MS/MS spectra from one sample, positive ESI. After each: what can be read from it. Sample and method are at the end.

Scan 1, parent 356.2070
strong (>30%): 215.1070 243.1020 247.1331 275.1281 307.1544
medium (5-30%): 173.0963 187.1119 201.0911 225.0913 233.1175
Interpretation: Ion C18H30NO6+, likely [M+NH4]+ of C18H26O6; structure open. Estimated probability 0.99. Eluted at 9.8 min.
Assigned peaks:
173.0963 = C12H13O+
187.1119 = C13H15O+
225.0913 = C15H13O2+
243.1020 = C15H15O3+
247.1331 = C15H19O3+
275.1281 = C16H19O4+ (loss of C2H11NO2)
307.1544 = C17H23O5+ (loss of CH7NO)

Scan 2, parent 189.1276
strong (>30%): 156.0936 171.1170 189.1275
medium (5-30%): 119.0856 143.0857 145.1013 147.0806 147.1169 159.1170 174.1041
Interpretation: Composition C13H17O+; not identified further. Estimated probability 1.00. Eluted at 9.8 min.
Assigned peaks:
119.0856 = C9H11+ (loss of C4H6O)
143.0857 = C11H11+ (loss of C2H6O)
145.1013 = C11H13+ (loss of C2H4O)
147.0806 = C10H11O+ (loss of C3H6)
147.1169 = C11H15+ (loss of C2H2O)
156.0936 = C12H12+•
159.1170 = C12H15+ (loss of CH2O)
171.1170 = C13H15+ (loss of H2O)
189.1275 = C13H17O+ precursor

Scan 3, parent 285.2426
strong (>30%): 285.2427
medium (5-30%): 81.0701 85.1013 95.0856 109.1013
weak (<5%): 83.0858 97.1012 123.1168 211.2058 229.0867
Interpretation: Composition C17H33O3+; not identified further. Estimated probability 1.00. Eluted at 9.9 min.
Assigned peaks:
81.0701 = C6H9+
83.0858 = C6H11+
85.1013 = C6H13+
95.0856 = C7H11+
97.1012 = C7H13+
109.1013 = C8H13+
123.1168 = C9H15+
211.2058 = C14H27O+ (loss of C3H6O2)
285.2427 = C17H33O3+ precursor

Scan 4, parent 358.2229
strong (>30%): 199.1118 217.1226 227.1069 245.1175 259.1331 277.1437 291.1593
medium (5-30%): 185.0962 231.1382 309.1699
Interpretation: Ion C18H32NO6+, likely [M+NH4]+ of C18H28O6; structure open. Estimated probability 0.98. Eluted at 9.9 min.
Assigned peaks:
185.0962 = C13H13O+
227.1069 = C15H15O2+
231.1382 = C15H19O2+
245.1175 = C15H17O3+
259.1331 = C16H19O3+ (loss of C2H13NO3)
277.1437 = C16H21O4+ (loss of C2H11NO2)
291.1593 = C17H23O4+ (loss of CH9NO2)
309.1699 = C17H25O5+ (loss of CH7NO)

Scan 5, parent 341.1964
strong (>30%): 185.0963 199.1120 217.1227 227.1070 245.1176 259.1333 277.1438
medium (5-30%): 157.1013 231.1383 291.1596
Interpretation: Ion C18H29O6+, likely [M+H]+ of C18H28O6; structure open. Estimated probability 0.98. Eluted at 9.9 min.
Assigned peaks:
157.1013 = C12H13+
185.0963 = C13H13O+
227.1070 = C15H15O2+
231.1383 = C15H19O2+
245.1176 = C15H17O3+ (loss of C3H12O3)
259.1333 = C16H19O3+ (loss of C2H10O3)
277.1438 = C16H21O4+ (loss of C2H8O2)
291.1596 = C17H23O4+ (loss of CH6O2)

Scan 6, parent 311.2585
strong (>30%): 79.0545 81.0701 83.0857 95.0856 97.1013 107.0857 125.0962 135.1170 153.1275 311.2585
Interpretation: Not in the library, but it fragments like FA 20:2 offset by +1.9793 = +O -CH2. 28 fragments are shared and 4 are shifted. Likely C19H34O3, observed as [M+H]+. The formula is firmer than the structure. Eluted at 9.9 min.
Assigned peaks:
79.0545 = C6H7+
81.0701 = C6H9+
83.0857 = C6H11+
95.0856 = C7H11+
97.1013 = C7H13+
107.0857 = C8H11+
125.0962 = C8H13O+
135.1170 = C10H15+
153.1275 = C10H17O+
311.2585 = C19H35O3+ precursor

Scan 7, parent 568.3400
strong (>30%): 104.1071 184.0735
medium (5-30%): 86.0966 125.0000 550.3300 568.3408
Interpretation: LPC 22:6, C30H50NO7P, [M+H]+; lysophosphatidylcholine by its class-specific fragments. Eluted at 10.1 min.
Assigned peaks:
86.0966 = C5H12N+
104.1071 = C5H14NO+
125.0000 = C2H6O4P+
184.0735 = C5H15NO4P+
550.3300 = C30H49NO6P+ (loss of H2O)
568.3408 = C30H51NO7P+ precursor

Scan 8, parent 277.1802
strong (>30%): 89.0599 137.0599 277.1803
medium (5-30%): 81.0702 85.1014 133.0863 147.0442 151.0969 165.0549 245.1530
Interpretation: Composition C17H25O3+; not identified further. Estimated probability 1.00. Eluted at 10.1 min.
Assigned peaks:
81.0702 = C6H9+
85.1014 = C6H13+
137.0599 = C8H9O2+
147.0442 = C9H7O2+
165.0549 = C9H9O3+
245.1530 = C16H21O2+ (loss of CH4O)
277.1803 = C17H25O3+ precursor

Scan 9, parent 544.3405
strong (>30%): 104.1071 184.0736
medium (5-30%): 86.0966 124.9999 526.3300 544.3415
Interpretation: Lipid: LPC 20:4 (C28H50NO7P, [M+H]+). Eluted at 10.1 min.
Assigned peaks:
86.0966 = C5H12N+
104.1071 = C5H14NO+
124.9999 = C2H6O4P+
184.0736 = C5H15NO4P+
526.3300 = C28H49NO6P+ (loss of H2O)
544.3415 = C28H51NO7P+ precursor

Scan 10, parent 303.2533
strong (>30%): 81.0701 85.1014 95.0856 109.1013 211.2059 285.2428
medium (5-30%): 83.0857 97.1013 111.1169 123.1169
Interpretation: Level 3: C17H34O4 | [M+H]+ | MG 14:0 or isomer. Belongs to monoacylglycerol. Eluted at 10.1 min.
Assigned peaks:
81.0701 = C6H9+
83.0857 = C6H11+
85.1014 = C6H13+
95.0856 = C7H11+
97.1013 = C7H13+
109.1013 = C8H13+
111.1169 = C8H15+
123.1169 = C9H15+
211.2059 = C14H27O+ (loss of C3H8O3)
285.2428 = C17H33O3+ (loss of H2O)

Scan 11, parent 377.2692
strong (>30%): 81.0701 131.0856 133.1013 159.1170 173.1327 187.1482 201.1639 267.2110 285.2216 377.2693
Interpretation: Composition C23H37O4+; not identified further. Estimated probability 1.00. Eluted at 10.1 min.
Assigned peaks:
81.0701 = C6H9+
131.0856 = C10H11+
133.1013 = C10H13+
159.1170 = C12H15+
173.1327 = C13H17+
187.1482 = C14H19+
201.1639 = C15H21+
267.2110 = C20H27+
285.2216 = C20H29O+ (loss of C3H8O3)
377.2693 = C23H37O4+ precursor

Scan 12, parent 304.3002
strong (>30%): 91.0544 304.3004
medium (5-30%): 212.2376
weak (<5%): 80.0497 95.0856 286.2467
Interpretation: Composition C21H38N+; not identified further. Likely class: Benzene and substituted derivatives. Estimated probability 1.00. Eluted at 10.1 min.
Assigned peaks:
80.0497 = C5H6N+
91.0544 = C7H7+
212.2376 = C14H30N+ (loss of C7H8)
304.3004 = C21H38N+ precursor

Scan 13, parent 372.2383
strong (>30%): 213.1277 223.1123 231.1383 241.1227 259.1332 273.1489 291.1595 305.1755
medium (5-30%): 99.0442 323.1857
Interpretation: Ion C19H34NO6+, likely [M+NH4]+ of C19H30O6; structure open. Estimated probability 0.97. Eluted at 10.2 min.
Assigned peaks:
99.0442 = C5H7O2+
241.1227 = C16H17O2+
259.1332 = C16H19O3+
273.1489 = C17H21O3+ (loss of C2H13NO3)
291.1595 = C17H23O4+ (loss of C2H11NO2)
305.1755 = C18H25O4+ (loss of CH9NO2)
323.1857 = C18H27O5+ (loss of CH7NO)

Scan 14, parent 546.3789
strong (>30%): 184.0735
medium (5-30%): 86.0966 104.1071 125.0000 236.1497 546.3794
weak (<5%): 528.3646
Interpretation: Level 3: LDGTS 22:6 | C32H51NO6 | [M+H]+. Eluted at 10.2 min.
Assigned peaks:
236.1497 = C10H22NO5+
546.3794 = C32H52NO6+ precursor

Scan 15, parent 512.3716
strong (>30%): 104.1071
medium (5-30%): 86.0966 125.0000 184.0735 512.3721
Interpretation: Composition C25H55NO7P+; not identified further. Likely class: Glycerophospholipids. Estimated probability 0.99. Eluted at 10.2 min.
Assigned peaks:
86.0966 = C5H12N+
104.1071 = C5H14NO+
125.0000 = C2H6O4P+
184.0735 = C5H15NO4P+
512.3721 = C25H55NO7P+ precursor

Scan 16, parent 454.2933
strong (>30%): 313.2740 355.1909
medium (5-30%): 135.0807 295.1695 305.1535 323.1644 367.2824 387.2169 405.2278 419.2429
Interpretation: Lipid: LPE 16:0 (C21H44NO7P, [M+H]+). Eluted at 10.3 min.
Assigned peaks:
135.0807 = C9H11O+
313.2740 = C19H37O3+

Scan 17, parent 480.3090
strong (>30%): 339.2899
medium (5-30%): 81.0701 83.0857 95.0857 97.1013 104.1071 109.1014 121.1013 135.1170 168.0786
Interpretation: [M+H]+ of LPE 18:1, C23H46NO7P (rule-based lipid annotation). Eluted at 10.3 min.
Assigned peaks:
81.0701 = C6H9+
83.0857 = C6H11+
95.0857 = C7H11+
97.1013 = C7H13+
109.1014 = C8H13+
121.1013 = C9H13+
135.1170 = C10H15+
168.0786 = C5H15NO3P+
339.2899 = C21H39O3+

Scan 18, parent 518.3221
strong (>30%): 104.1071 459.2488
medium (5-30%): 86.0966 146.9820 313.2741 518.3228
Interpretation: LPC 16:0, C24H50NO7P, [M+Na]+ (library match). Belongs to lysophosphatidylcholine. Eluted at 10.3 min.
Assigned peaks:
86.0966 = C5H12N+
104.1071 = C5H14NO+
146.9820 = C2H5NaO4P+
313.2741 = C19H37O3+
459.2488 = C21H41NaO7P+ (loss of C3H9N)
518.3228 = C24H50NNaO7P+ precursor

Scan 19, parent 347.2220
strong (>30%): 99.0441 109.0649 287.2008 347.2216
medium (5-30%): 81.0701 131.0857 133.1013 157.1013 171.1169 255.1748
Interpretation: Ion C21H31O4+, likely [M+H]+ of C21H30O4; structure open. Estimated probability 0.84. Eluted at 10.3 min.
Ranked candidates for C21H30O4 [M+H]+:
Corticosterone, CC12CCC(=O)C=C1CCC1C2C(O)CC2(C)C(C(=O)CO)CCC12 (0.16)
C=C1CCC2CCC34OC3(C(CC(C)=CC(=O)C1)OC4OC)C2(C)C (0.03)
none of these (0.81)
Assigned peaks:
81.0701 = C6H9+
99.0441 = C5H7O2+
109.0649 = C7H9O+
131.0857 = C10H11+
133.1013 = C10H13+
157.1013 = C12H13+
171.1169 = C13H15+
255.1748 = C18H23O+ (loss of C3H8O3)
287.2008 = C19H27O2+ (loss of C2H4O2)
347.2216 = C21H31O4+ precursor

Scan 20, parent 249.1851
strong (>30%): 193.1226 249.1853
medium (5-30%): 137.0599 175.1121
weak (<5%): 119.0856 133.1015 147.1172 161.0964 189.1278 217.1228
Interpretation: Composition C16H25O2+; not identified further. Estimated probability 1.00. Eluted at 10.4 min.
Assigned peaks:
119.0856 = C9H11+
133.1015 = C10H13+
137.0599 = C8H9O2+
161.0964 = C11H13O+ (loss of C5H12O)
175.1121 = C12H15O+ (loss of C4H10O)
189.1278 = C13H17O+ (loss of C3H8O)
193.1226 = C12H17O2+ (loss of C4H8)
249.1853 = C16H25O2+ precursor

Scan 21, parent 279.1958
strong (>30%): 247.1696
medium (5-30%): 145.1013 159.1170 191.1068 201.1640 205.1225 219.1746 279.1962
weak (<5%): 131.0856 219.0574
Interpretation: Composition C17H27O3+; not identified further. Estimated probability 1.00. Eluted at 10.4 min.
Assigned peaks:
131.0856 = C10H11+
145.1013 = C11H13+
159.1170 = C12H15+
191.1068 = C12H15O2+ (loss of C5H12O)
201.1640 = C15H21+ (loss of C2H6O3)
205.1225 = C13H17O2+ (loss of C4H10O)
219.1746 = C15H23O+ (loss of C2H4O2)
247.1696 = C16H23O2+ (loss of CH4O)
279.1962 = C17H27O3+ precursor

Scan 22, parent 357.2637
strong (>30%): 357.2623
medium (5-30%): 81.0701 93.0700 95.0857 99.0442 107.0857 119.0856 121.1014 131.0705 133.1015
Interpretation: Ion C20H37O5+, likely [M+H]+ of C20H36O5; structure open. Estimated probability 0.85. Eluted at 10.4 min.
Assigned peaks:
81.0701 = C6H9+
93.0700 = C7H9+
95.0857 = C7H11+
99.0442 = C5H7O2+
107.0857 = C8H11+
119.0856 = C9H11+
121.1014 = C9H13+
131.0705 = C6H11O3+
133.1015 = C10H13+
357.2623 = C20H37O5+ precursor

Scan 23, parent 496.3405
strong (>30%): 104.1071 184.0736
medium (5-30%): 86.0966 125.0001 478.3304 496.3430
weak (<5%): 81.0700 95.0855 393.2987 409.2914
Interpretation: LPC 16:0, C24H50NO7P, [M+H]+; lysophosphatidylcholine by its class-specific fragments. Eluted at 10.4 min.
Assigned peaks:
86.0966 = C5H12N+
104.1071 = C5H14NO+
125.0001 = C2H6O4P+
184.0736 = C5H15NO4P+
478.3304 = C24H49NO6P+ (loss of H2O)
496.3430 = C24H51NO7P+ precursor

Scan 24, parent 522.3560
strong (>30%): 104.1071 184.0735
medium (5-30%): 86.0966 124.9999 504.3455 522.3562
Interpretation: lysophosphatidylcholine; LPC 18:1; C26H52NO7P; [M+H]+. Eluted at 10.4 min.
Assigned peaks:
86.0966 = C5H12N+
104.1071 = C5H14NO+
124.9999 = C2H6O4P+
184.0735 = C5H15NO4P+
504.3455 = C26H51NO6P+ (loss of H2O)
522.3562 = C26H53NO7P+ precursor

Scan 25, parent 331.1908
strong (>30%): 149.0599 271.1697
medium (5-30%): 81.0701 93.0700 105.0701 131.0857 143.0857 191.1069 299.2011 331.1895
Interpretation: Ion C20H27O4+, likely [M+H]+ of C20H26O4; structure open. Estimated probability 0.77. Eluted at 10.4 min.
Assigned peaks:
81.0701 = C6H9+
93.0700 = C7H9+
105.0701 = C8H9+
131.0857 = C10H11+
143.0857 = C11H11+
149.0599 = C9H9O2+
191.1069 = C12H15O2+
271.1697 = C18H23O2+ (loss of C2H4O2)
331.1895 = C20H27O4+ precursor

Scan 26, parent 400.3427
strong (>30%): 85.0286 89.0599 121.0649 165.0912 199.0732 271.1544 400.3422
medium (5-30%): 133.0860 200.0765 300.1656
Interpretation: acylcarnitine; CAR 16:0; C23H45NO4; [M+H]+. Branching and the place of the chain on the backbone are not determined. Eluted at 10.5 min.
Assigned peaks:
85.0286 = C4H5O2+
121.0649 = C8H9O+
165.0912 = C10H13O2+
400.3422 = C23H46NO4+ precursor

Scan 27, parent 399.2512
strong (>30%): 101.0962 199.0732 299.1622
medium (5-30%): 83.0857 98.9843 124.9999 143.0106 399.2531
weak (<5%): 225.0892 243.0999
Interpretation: [M+H]+, C18H39O7P, CCCCOCCOP(=O)(OCCOCCCC)OCCOCCCC, Tri(butoxyethyl)phosphate [level 2]. (Organic phosphoric acids and derivatives). Eluted at 10.5 min.
Assigned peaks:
83.0857 = C6H11+
98.9843 = H4O4P+
101.0962 = C6H13O+ from *CCOCCCC
124.9999 = C2H6O4P+
143.0106 = C2H8O5P+
199.0732 = C6H16O5P+
225.0892 = C8H18O5P+
243.0999 = C8H20O6P+
299.1622 = C12H28O6P+ from *OP(=O)(OCCOCCCC)OCCOCCCC
399.2531 = C18H40O7P+ precursor

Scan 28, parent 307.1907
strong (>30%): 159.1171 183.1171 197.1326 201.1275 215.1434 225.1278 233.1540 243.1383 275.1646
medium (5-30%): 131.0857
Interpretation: Composition C18H27O4+; not identified further. Estimated probability 1.00. Eluted at 10.5 min.
Assigned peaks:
131.0857 = C10H11+
159.1171 = C12H15+
197.1326 = C15H17+
201.1275 = C14H17O+
215.1434 = C15H19O+ (loss of C3H8O3)
225.1278 = C16H17O+ (loss of C2H10O3)
233.1540 = C15H21O2+ (loss of C3H6O2)
243.1383 = C16H19O2+ (loss of C2H8O2)
275.1646 = C17H23O3+ (loss of CH4O)

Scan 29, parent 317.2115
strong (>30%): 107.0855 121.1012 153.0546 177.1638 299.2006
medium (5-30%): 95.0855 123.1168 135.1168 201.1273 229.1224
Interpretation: Composition C20H29O3+; not identified further. Estimated probability 1.00. Eluted at 10.5 min.
Assigned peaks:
95.0855 = C7H11+
107.0855 = C8H11+
121.1012 = C9H13+
123.1168 = C9H15+
135.1168 = C10H15+
153.0546 = C8H9O3+
177.1638 = C13H21+
201.1273 = C14H17O+
229.1224 = C15H17O2+ (loss of C5H12O)
299.2006 = C20H27O2+ (loss of H2O)

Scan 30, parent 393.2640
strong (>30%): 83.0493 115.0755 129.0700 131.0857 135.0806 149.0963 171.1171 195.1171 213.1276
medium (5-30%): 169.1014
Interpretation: Ion C23H37O5+, likely [M+H]+ of C23H36O5; structure open. Estimated probability 0.84. Eluted at 10.5 min.
Ranked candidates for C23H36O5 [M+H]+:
CCCCCC(C)(C#CC=CC=CC=CC(O)C(O)CCCC(=O)OC)OC (0.06)
Viprostol, C=CC(O)(CC=CC1C(O)CC(=O)C1CC=CCCCC(=O)OC)CCCC (0.05)
none of these (0.89)
Assigned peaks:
83.0493 = C5H7O+
115.0755 = C6H11O2+
129.0700 = C10H9+
131.0857 = C10H11+
135.0806 = C9H11O+
149.0963 = C10H13O+
169.1014 = C13H13+
171.1171 = C13H15+
195.1171 = C15H15+
213.1276 = C15H17O+

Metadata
Source given for the study: environmental samples
Acquired on: Q Exactive
Extract: solid phase extraction (PPL), methanol
Material: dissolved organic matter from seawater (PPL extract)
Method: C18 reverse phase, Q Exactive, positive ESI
Data set: Lab ETNP 2017 and 2018
